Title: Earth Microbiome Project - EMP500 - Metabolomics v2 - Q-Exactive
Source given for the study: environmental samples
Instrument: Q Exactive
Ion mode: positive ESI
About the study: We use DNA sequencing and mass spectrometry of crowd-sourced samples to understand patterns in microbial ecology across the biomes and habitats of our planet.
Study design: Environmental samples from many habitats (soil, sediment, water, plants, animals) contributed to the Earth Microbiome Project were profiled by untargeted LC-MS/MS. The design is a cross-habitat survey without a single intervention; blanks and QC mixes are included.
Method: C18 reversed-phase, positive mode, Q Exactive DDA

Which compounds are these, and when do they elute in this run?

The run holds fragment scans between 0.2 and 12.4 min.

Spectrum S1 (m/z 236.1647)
58.066=1; 60.081=5 C3H10N+ (loss of C11H12O2); 91.054=59 C7H7+ (loss of C7H15NO2); 93.070=1; 100.076=6 C5H10NO+ (loss of C9H12O); 101.060=6 C5H9O2+ (loss of C9H13N); 117.070=7 C9H9+ (loss of C5H13NO2); 136.112=2 C9H14N+ (loss of C5H8O2); 144.102=16 C7H14NO2+ (loss of C7H8); 159.081=3 C11H11O+ (loss of C3H11NO); 190.123=2; 236.164=100 C14H22NO2+ precursor
-> The ion is C14H22NO2+. Retention 1.3 min.
Chance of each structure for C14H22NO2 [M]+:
  C[N+](C)(CCCCC(=O)O)Cc1ccccc1 (in silico), p=17%
  not listed, p=83%

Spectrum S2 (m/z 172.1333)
55.055=3; 84.081=10 C5H10N+ (loss of C4H8O2); 100.076=9 C5H10NO+ (loss of C4H8O); 107.950=2; 112.076=27 C6H10NO+ (loss of C3H8O); 125.961=6; 126.128=4 C8H16N+ (loss of CH2O2); 130.966=6; 148.977=14; 154.123=100 C9H16NO+ (loss of H2O); 172.133=38 C9H18NO2+ precursor
-> C9H18NO2+; most likely C9H17NO2 as [M+H]+. No structure assigned. Retention 2.0 min.

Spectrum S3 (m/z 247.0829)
72.081=4; 85.029=7 C4H5O2+ (loss of C7H6N4O); 94.118=4; 120.081=4; 124.087=33; 133.076=18 C8H9N2+ (loss of C3H2N2O3); 147.055=6 C8H7N2O+ (loss of C3H4N2O2); 159.055=46 C9H7N2O+ (loss of C2H4N2O2); 161.071=19 C9H9N2O+ (loss of C2H2N2O2); 176.082=13 C9H10N3O+ (loss of C2HNO2); 177.065=6; 187.050=100 C10H7N2O2+ (loss of CH4N2O); 188.054=7; 202.061=9 C10H8N3O2+ (loss of CH3NO); 204.077=40 C10H10N3O2+ (loss of HNCO); 218.075=6; 224.869=5; 230.055=25 C11H8N3O3+ (loss of NH3); 230.076=5; 247.082=91 C11H11N4O3+ precursor
-> C11H11N4O3+; most likely C11H10N4O3 as [M+H]+. No structure assigned. Retention 2.1 min.
Chance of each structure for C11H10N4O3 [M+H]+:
  Cc1ccccc1NN=C1C(=O)NC(=O)N=C1O, p=10%
  OC1=NC(=C2CCN=C(O)c3[nH]ccc32)C(O)=N1, p=8%
  not listed, p=82%

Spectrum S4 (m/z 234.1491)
58.066=27 C3H8N+ (loss of C11H12O2); 59.073=1; 60.081=21 C3H10N+ (loss of C11H10O2); 91.054=3 C7H7+ (loss of C7H13NO2); 107.049=2 C7H7O+ (loss of C7H13NO); 115.054=1; 129.070=35 C10H9+ (loss of C4H11NO2); 131.086=3 C10H11+ (loss of C4H9NO2); 133.065=3 C9H9O+ (loss of C5H11NO); 147.080=1; 157.065=17 C11H9O+ (loss of C3H11NO); 160.112=1; 174.128=3 C12H16N+ (loss of C2H4O2); 175.075=7 C11H11O2+ (loss of C3H9N); 177.165=1; 188.119=1; 188.143=1; 219.125=2; 234.149=100 C14H20NO2+ precursor
-> The ion is C14H20NO2+. Retention 1.3 min.

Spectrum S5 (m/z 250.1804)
58.066=3 C3H8N+ (loss of C12H16O2); 73.992=1; 91.054=35 C7H7+ (loss of C8H17NO2); 91.867=2; 158.118=13 C8H16NO2+ (loss of C7H8); 250.180=100 C15H24NO2+ precursor
-> C15H24NO2+; most likely C15H24NO2 as [M]+. No structure assigned. Likely class: Benzene and substituted derivatives. Retention 2.2 min.
Chance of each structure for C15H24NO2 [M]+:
  C[N+](C)(CCCCCC(=O)O)Cc1ccccc1 (in silico), p=23%
  not listed, p=77%

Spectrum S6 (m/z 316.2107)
62.060=6 C2H8NO+; 70.065=2; 72.081=5 C4H10N+; 81.070=3; 84.081=3; 86.097=19 C5H12N+; 102.091=100 C5H12NO+; 115.039=3; 116.071=4 C5H10NO2+; 123.117=20 C9H15+ (loss of C7H15NO5); 128.107=4; 173.129=4; 199.143=2; 199.181=6; 216.123=3; 226.005=2; 269.126=2; 316.214=39 C16H30NO5+ precursor
-> C16H30NO5+; most likely C16H29NO5 as [M+H]+. No structure assigned. Likely class: Fatty Acyls. Retention 2.0 min.
Chance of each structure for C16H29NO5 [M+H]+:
  COC(=O)CCC(=O)OCCN1C(C)(C)CC(O)CC1(C)C, p=10%
  CC1(C)CC(OC(=O)CCCC(=O)O)CC(C)(C)N1CCO (in silico), p=4%
  COC(=O)CCC(=O)OC1CC(C)(C)N(CCO)C(C)(C)C1 (in silico), p=4%
  not listed, p=82%

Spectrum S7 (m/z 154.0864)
81.070=6 C6H9+ (loss of C2H3NO2); 91.054=11 C7H7+ (loss of CH5NO2); 93.057=3; 108.081=100 C7H10N+ (loss of CH2O2); 126.091=24 C7H12NO+ (loss of CO); 136.076=16 C8H10NO+ (loss of H2O); 154.086=54 C8H12NO2+ precursor
-> The ion is C8H12NO2+. Retention 1.9 min.

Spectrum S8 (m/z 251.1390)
55.969=2; 62.011=2; 81.998=2; 84.045=19 C4H6NO+ (loss of C9H13NO2); 105.070=100 C8H9+ (loss of C5H10N2O3); 109.875=3; 122.096=65 C8H12N+ (loss of C5H7NO3); 130.050=11 C5H8NO3+ (loss of C8H11N); 150.055=4 C8H8NO2+ (loss of C5H11NO); 200.785=3; 205.133=10 C12H17N2O+ (loss of CH2O2); 232.927=3; 234.113=49 C13H16NO3+ (loss of NH3); 251.141=15 C13H19N2O3+ precursor
-> C13H19N2O3+; most likely C13H18N2O3 as [M+H]+. No structure assigned. Likely class: Carboxylic acids and derivatives. Retention 2.0 min.
Chance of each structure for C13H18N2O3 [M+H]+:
  2-amino-5-oxo-5-(2-phenylethylamino)pentanoic acid, NC(CCC(=O)NCCc1ccccc1)C(=O)O (in silico), p=23%
  not listed, p=77%

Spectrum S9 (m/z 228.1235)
58.066=2 C3H8N+ (loss of C8H10O4); 70.066=3 C4H8N+ (loss of C7H10O4); 86.096=4 C5H12N+ (loss of C6H6O4); 95.855=2; 96.081=2 C6H10N+ (loss of C5H8O4); 97.065=3 C6H9O+ (loss of C5H9NO3); 99.080=13 C6H11O+ (loss of C5H7NO3); 126.091=6 C7H12NO+ (loss of C4H6O3); 129.102=2; 140.107=5 C8H14NO+ (loss of C3H4O3); 156.066=2 C7H10NO3+ (loss of C4H8O); 166.086=5 C9H12NO2+ (loss of C2H6O2); 170.081=6 C8H12NO3+ (loss of C3H6O); 180.803=2; 182.118=4 C10H16NO2+ (loss of CH2O2); 184.097=29 C9H14NO3+ (loss of C2H4O); 210.113=3 C11H16NO3+ (loss of H2O); 215.118=2; 228.123=100 C11H18NO4+ precursor
-> The ion is C11H18NO4+. Retention 1.9 min.

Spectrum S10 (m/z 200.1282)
58.066=2; 70.065=6 C4H8N+ (loss of C6H10O3); 96.081=3; 97.065=4; 98.060=3; 99.081=3; 114.055=3; 125.060=48 C7H9O2+ (loss of C3H9NO); 126.091=7 C7H12NO+ (loss of C3H6O2); 126.128=5 C8H16N+ (loss of C2H2O3); 140.107=10 C8H14NO+ (loss of C2H4O2); 153.115=3; 154.123=21 C9H16NO+ (loss of CH2O2); 172.133=8 C9H18NO2+ (loss of CO); 182.118=100 C10H16NO2+ (loss of H2O); 200.128=28 C10H18NO3+ precursor
-> The ion is C10H18NO3+. Retention 1.5 min.

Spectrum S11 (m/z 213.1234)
70.065=100 C4H8N+ (loss of C6H9NO3); 72.081=44 C4H10N+ (loss of C6H7NO3); 84.960=3; 86.096=51 C5H12N+ (loss of C5H5NO3); 88.076=3; 98.059=2; 110.071=3; 114.128=9 C7H16N+ (loss of C3HNO3); 116.070=24 C5H10NO2+ (loss of C5H7NO); 127.073=3; 181.827=2; 185.165=7; 213.123=35 C10H17N2O3+ precursor
-> C10H17N2O3+; most likely C10H16N2O3 as [M+H]+. No structure assigned. Likely class: Carboxylic acids and derivatives. Retention 2.2 min.
Chance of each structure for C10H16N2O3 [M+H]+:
  Pro-Pro, O=C(O)C1CCCN1C(=O)C1CCCN1, p=32%
  not listed, p=68%

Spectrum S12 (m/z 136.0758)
91.054=100 C7H7+ (loss of CH3NO); 136.076=22 C8H10NO+ precursor
-> The ion is C8H10NO+. Retention 1.5 min.

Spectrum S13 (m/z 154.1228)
55.055=3; 81.070=6 C6H9+ (loss of C3H7NO); 84.081=6 C5H10N+ (loss of C4H6O); 91.054=12 C7H7+ (loss of C2H9NO); 93.057=3; 100.076=7 C5H10NO+ (loss of C4H6); 108.081=100 C7H10N+ (loss of C2H6O); 112.076=13 C6H10NO+ (loss of C3H6); 126.091=25 C7H12NO+ (loss of C2H4); 126.128=3; 136.076=17; 154.123=43 C9H16NO+ precursor
-> The ion is C9H16NO+. Retention 2.0 min.

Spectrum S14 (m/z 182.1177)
95.900=3; 96.067=3; 105.070=4 C8H9+ (loss of C2H7NO2); 125.060=19 C7H9O2+ (loss of C3H7N); 129.870=4; 154.122=5 C9H16NO+ (loss of CO); 176.981=8; 182.117=100 C10H16NO2+ precursor
-> C10H16NO2+; most likely C10H15NO2 as [M+H]+. No structure assigned. Retention 1.2 min.

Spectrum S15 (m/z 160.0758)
72.937=3; 90.948=4; 101.060=5; 113.964=23; 114.091=2; 117.057=3; 118.065=100 C8H8N+ (loss of C2H2O); 130.065=3; 131.073=6; 131.974=10; 132.044=5 C8H6NO+ (loss of C2H4); 132.081=46 C9H10N+ (loss of CO); 142.065=4; 160.076=65 C10H10NO+ precursor
-> C10H10NO+; most likely C10H9NO as [M+H]+. No structure assigned. Likely class: Indoles and derivatives. Retention 1.7 min.
Chance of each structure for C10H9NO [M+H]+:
  3-Acetylindole, CC(=O)c1c[nH]c2ccccc12, p=8%
  Indole-3-acetaldehyde, O=CCc1c[nH]c2ccccc12, p=7%
  not listed, p=85%

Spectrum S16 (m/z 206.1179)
70.065=100 C4H8N+ (loss of C8H8O2); 178.050=6; 206.118=32 C12H16NO2+ precursor
-> The ion is C12H16NO2+. Retention 2.0 min.

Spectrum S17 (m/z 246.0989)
60.081=8; 85.029=100 C4H5O2+ (loss of C7H7N5); 85.065=4; 144.102=2; 187.050=8 C10H7N2O2+ (loss of CH5N3); 187.096=16; 193.061=5; 203.093=7 C10H11N4O+ (loss of HNCO); 217.072=10 C10H9N4O2+ (loss of CH3N); 229.072=7 C11H9N4O2+ (loss of NH3); 246.099=22 C11H12N5O2+ precursor
-> Best formula C11H11N5O2 as [M+H]+; not identified further. Retention 1.8 min.

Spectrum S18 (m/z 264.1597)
60.081=5 C3H10N+; 86.060=6 C4H8NO+ (loss of C11H14O2); 122.071=3; 123.079=3; 159.080=21 C11H11O+ (loss of C4H11NO2); 176.110=2; 185.239=2; 205.086=8 C12H13O3+ (loss of C3H9N); 264.159=100 C15H22NO3+ precursor
-> The ion is C15H22NO3+. Retention 1.2 min.

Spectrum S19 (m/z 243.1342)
52.969=3; 69.070=8 C5H9+ (loss of C6H10N2O4); 84.045=71 C4H6NO+ (loss of C7H13NO3); 86.097=100 C5H12N+ (loss of C6H7NO4); 113.991=3; 129.066=29 C5H9N2O2+ (loss of C6H10O2); 132.102=35 C6H14NO2+ (loss of C5H5NO2); 136.095=3; 145.076=8 C9H9N2+ (loss of C2H10O4); 169.134=6 C9H17N2O+ (loss of C2H2O3); 197.128=67 C10H17N2O2+ (loss of CH2O2)
-> C11H19N2O4+; most likely C11H18N2O4 as [M+H]+. No structure assigned. Retention 2.1 min.
Chance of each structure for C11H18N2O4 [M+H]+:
  3-(5-butan-2-yl-3,6-dioxopiperazin-2-yl)propanoic acid, CCC(C)C1NC(=O)C(CCC(=O)O)NC1=O, p=4%
  PyroglutamylIsoleucine, CCC(C)C(NC(=O)C1CCC(=O)N1)C(=O)O, p=4%
  Pyroglutamylleucine, CC(C)CC(NC(=O)C1CCC(=O)N1)C(=O)O, p=4%
  not listed, p=88%
